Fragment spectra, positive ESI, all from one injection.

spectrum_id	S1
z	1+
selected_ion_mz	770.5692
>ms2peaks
184.0735/999 C5H15NO4P+
Assignment: Tentative composition C43H81NO8P+.

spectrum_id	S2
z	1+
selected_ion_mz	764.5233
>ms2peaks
67.0547/41 C5H7+
81.0698/67 C6H9+
93.0700/55 C7H9+
95.0857/76 C7H11+
121.1013/64 C9H13+
184.0739/70 C5H15NO4P+
195.0034/206
339.2897/529 C21H39O3+
623.4099/52 C35H60O7P+
623.5046/999 C41H67O4+
Assignment: Composition C43H75NO8P+; not identified further. Class: Glycerophospholipids. Estimated probability 0.99.

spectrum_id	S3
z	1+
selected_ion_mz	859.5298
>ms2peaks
207.9983/48
283.0190/999 C6H13NaO9P+
577.5196/186
599.4985/49
859.5316/99 C43H81NaO13P+ (precursor)
Assignment: Ion C43H81NaO13P+, likely [M+Na]+ of C43H81O13P; structure open. Estimated probability 0.94.

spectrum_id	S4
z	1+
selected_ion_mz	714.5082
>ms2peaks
81.0701/36
95.0858/39
135.1165/31
184.0734/333 C5H15NO4P+
311.2582/54 C19H35O3+
573.4880/999 C37H65O4+
Assignment: Composition C39H73NO8P+; not identified further. Class: Glycerophospholipids. Estimated probability 1.00.

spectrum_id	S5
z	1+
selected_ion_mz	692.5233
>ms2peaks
184.0735/999 C5H15NO4P+
Assignment: Ion C37H75NO8P+, likely [M+H]+ of C37H74NO8P; structure open. Class: Glycerophospholipids. Estimated probability 0.99.

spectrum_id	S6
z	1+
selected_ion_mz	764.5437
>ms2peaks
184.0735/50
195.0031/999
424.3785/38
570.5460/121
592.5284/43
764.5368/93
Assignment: No confident match or formula.

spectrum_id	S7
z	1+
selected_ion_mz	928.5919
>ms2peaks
91.0545/39
102.8725/34
312.7993/45
546.7661/48
651.5350/999
655.3799/53 C31H60O12P+
Assignment: phosphatidylinositol; PI 40:6; C49H83O13P; [M+NH4]+. Sum composition; the individual chains are not resolved.

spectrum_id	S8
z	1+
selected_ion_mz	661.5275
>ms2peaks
264.2682/476 C18H34N+
420.9478/129
502.4973/885 C34H64NO+
520.5100/999 C34H66NO2+
Assignment: [M+H]+ of PE-Cer 34:1;O2, C36H73N2O6P. Estimated probability 0.98.

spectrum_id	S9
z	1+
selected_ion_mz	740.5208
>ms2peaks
184.0734/999 C5H15NO4P+
185.0768/222
186.0772/80
599.5040/189 C39H67O4+
Assignment: Composition C41H75NO8P+; not identified further. Class: Glycerophospholipids. Estimated probability 1.00.

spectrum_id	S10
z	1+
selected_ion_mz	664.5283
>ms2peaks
184.0734/999 C5H15NO4P+
Assignment: [M+H]+ of PC O-28:0, C36H74NO7P. Estimated probability 0.99.

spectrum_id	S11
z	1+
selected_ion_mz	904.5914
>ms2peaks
86.0544/52
95.0853/57 C7H11+
141.8545/49
182.2082/50
183.9673/55
290.3214/54
341.3042/487 C21H41O3+
627.5343/999 C41H71O4+
Assignment: Lipid: PI 38:4 (C47H83O13P, [M+NH4]+).

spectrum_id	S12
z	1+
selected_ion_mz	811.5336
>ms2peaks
71.0857/41 C5H11+
83.0857/72 C6H11+
85.1012/42 C6H13+
95.0857/75 C7H11+
109.1013/36
239.2374/90 C16H31O+
313.2743/32
551.5038/999 C35H67O4+
Assignment: Ion C41H80O13P+, likely [M+H]+ of C41H79O13P; structure open. Class: Glycerophospholipids. Estimated probability 0.96.

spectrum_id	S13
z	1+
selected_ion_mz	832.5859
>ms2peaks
184.0734/999 C5H15NO4P+
Assignment: [M+H]+ of PC 40:7, C48H82NO8P (rule-based lipid annotation).

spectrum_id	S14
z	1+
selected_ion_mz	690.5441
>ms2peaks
184.0735/999 C5H15NO4P+
Assignment: ether phosphatidylcholine; PC O-30:1; C38H76NO7P; [M+H]+.

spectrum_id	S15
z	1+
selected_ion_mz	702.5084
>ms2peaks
86.0965/30
184.0734/999 C5H15NO4P+
561.4878/163 C36H65O4+
Assignment: Composition C38H73NO8P+; not identified further. Class: Glycerophospholipids. Estimated probability 0.95.

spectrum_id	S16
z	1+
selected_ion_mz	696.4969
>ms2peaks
67.0545/83 C5H7+
106.9974/104
119.0859/121 C9H11+
147.8545/84
336.2303/148 C16H35NO4P+
361.2750/999 C23H37O3+
462.5100/115
477.7076/117
Assignment: Composition C39H71NO7P+; not identified further. Class: Glycerophospholipids. Estimated probability 0.99.

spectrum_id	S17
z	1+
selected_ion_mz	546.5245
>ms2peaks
83.0937/44
87.9263/39
200.8467/42
288.9267/53
308.2945/223 C20H38NO+
528.5135/999 C36H66NO+ (H2O lost)
546.5253/450 C36H68NO2+ (precursor)
Assignment: Composition C36H68NO2+; not identified further. Estimated probability 0.93.

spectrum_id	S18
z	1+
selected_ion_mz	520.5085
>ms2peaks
83.0858/53 C6H11+
97.1012/51 C7H13+
135.1161/54 C10H15+
264.2676/426
280.2631/296 C18H34NO+
325.0092/45
419.3693/47
502.4984/999 C34H64NO+ (H2O lost)
502.5680/79
520.5082/722 C34H66NO2+ (precursor)
Assignment: Composition C34H66NO2+; not identified further. Estimated probability 0.97.

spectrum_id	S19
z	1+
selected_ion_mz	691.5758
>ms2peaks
184.0735/999 C5H15NO4P+
185.0766/59
Assignment: Ion C38H80N2O6P+, likely [M+H]+ of C38H79N2O6P; structure open. Class: Sphingolipids. Estimated probability 0.94.

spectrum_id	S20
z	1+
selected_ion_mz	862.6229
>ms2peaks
88.1121/48 C5H14N+
114.9675/48
264.2690/999 C18H34N+
282.2793/58 C18H36NO+
433.8605/53
502.4984/93 C34H64NO+
507.9795/54
520.5090/421 C34H66NO2+
602.5196/61
680.5429/48
Assignment: Ion C46H88NO13+, likely [M+H]+ of C46H87NO13; structure open. Estimated probability 0.97.

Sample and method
Sample origin: Homo sapiens
MS platform: Thermo Q Exactive Orbitrap
Sample metadata: strain: 22Rv1; extract: butanol-methanol 1:1; genotype: THEM6 knockout 1 (CRISPR); material: prostate cancer cells; chromatography: Reversed phase; Acquity CSH C18 (100 x 2.1mm, 1.7um); condition: 22rv1_T6_KO1
Data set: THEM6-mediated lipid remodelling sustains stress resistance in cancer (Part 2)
